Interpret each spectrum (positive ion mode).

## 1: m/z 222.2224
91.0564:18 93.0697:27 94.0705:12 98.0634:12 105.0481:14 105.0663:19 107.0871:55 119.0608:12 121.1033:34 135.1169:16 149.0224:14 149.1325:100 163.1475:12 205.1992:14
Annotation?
The ion is C15H28N+. Eluted at 206 s.
Assigned peaks: 91.0564 = C7H7+; 93.0697 = C7H9+; 107.0871 = C8H11+; 121.1033 = C9H13+; 135.1169 = C10H15+ (loss of C5H13N); 149.1325 = C11H17+ (loss of C4H11N); 163.1475 = C12H19+ (loss of C3H9N)

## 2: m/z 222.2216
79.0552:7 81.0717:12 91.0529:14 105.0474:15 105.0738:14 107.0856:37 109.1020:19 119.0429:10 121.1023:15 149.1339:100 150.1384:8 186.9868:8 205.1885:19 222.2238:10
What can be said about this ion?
The ion is C15H28N+. Eluted at 207 s.
Assigned peaks: 79.0552 = C6H7+; 81.0717 = C6H9+; 107.0856 = C8H11+; 109.1020 = C8H13+; 121.1023 = C9H13+; 149.1339 = C11H17+ (loss of C4H11N); 222.2238 = C15H28N+ precursor

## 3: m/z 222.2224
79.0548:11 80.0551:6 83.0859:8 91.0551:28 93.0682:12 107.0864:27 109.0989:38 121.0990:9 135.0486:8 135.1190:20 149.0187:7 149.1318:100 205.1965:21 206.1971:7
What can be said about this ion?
The ion is C15H28N+. Eluted at 208 s.
Assigned peaks: 79.0548 = C6H7+; 83.0859 = C6H11+; 91.0551 = C7H7+; 107.0864 = C8H11+; 135.1190 = C10H15+ (loss of C5H13N); 149.1318 = C11H17+ (loss of C4H11N); 205.1965 = C15H25+ (loss of NH3)

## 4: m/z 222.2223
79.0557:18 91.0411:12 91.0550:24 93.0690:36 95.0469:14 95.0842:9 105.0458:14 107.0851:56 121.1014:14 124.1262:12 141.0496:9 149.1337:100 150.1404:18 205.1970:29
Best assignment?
The ion is C15H28N+. Eluted at 209 s.
Assigned peaks: 79.0557 = C6H7+; 91.0550 = C7H7+; 93.0690 = C7H9+; 107.0851 = C8H11+; 121.1014 = C9H13+; 149.1337 = C11H17+ (loss of C4H11N); 205.1970 = C15H25+ (loss of NH3)

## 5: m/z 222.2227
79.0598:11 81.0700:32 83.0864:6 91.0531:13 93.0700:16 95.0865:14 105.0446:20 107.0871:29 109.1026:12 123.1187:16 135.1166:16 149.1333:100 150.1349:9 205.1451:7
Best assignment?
The ion is C15H28N+. Eluted at 210 s.
Assigned peaks: 81.0700 = C6H9+; 83.0864 = C6H11+; 93.0700 = C7H9+; 95.0865 = C7H11+; 107.0871 = C8H11+; 109.1026 = C8H13+; 123.1187 = C9H15+ (loss of C6H13N); 135.1166 = C10H15+ (loss of C5H13N); 149.1333 = C11H17+ (loss of C4H11N)

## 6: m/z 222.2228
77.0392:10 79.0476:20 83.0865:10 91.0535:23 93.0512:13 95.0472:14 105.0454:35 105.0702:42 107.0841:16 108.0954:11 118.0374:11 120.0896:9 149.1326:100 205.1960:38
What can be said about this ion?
The ion is C15H28N+. Eluted at 211 s.
Assigned peaks: 77.0392 = C6H5+; 83.0865 = C6H11+; 91.0535 = C7H7+; 105.0702 = C8H9+; 149.1326 = C11H17+ (loss of C4H11N); 205.1960 = C15H25+ (loss of NH3)

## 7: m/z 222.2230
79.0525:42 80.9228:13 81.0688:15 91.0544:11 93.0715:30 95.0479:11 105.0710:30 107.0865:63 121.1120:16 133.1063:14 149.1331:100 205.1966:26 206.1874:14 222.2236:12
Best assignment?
The ion is C15H28N+. Eluted at 211 s.
Assigned peaks: 81.0688 = C6H9+; 91.0544 = C7H7+; 93.0715 = C7H9+; 105.0710 = C8H9+; 107.0865 = C8H11+; 149.1331 = C11H17+ (loss of C4H11N); 205.1966 = C15H25+ (loss of NH3); 222.2236 = C15H28N+ precursor

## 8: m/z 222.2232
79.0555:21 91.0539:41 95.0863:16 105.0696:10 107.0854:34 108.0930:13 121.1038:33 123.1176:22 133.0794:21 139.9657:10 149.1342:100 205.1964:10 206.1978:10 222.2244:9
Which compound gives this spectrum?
The ion is C15H28N+. Eluted at 212 s.
Assigned peaks: 79.0555 = C6H7+; 91.0539 = C7H7+; 95.0863 = C7H11+; 105.0696 = C8H9+; 107.0854 = C8H11+; 123.1176 = C9H15+ (loss of C6H13N); 149.1342 = C11H17+ (loss of C4H11N); 205.1964 = C15H25+ (loss of NH3); 222.2244 = C15H28N+ precursor

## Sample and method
MS platform: Maxis II HD
Material: eicosanoid lipid standards
Run type: standard
Study: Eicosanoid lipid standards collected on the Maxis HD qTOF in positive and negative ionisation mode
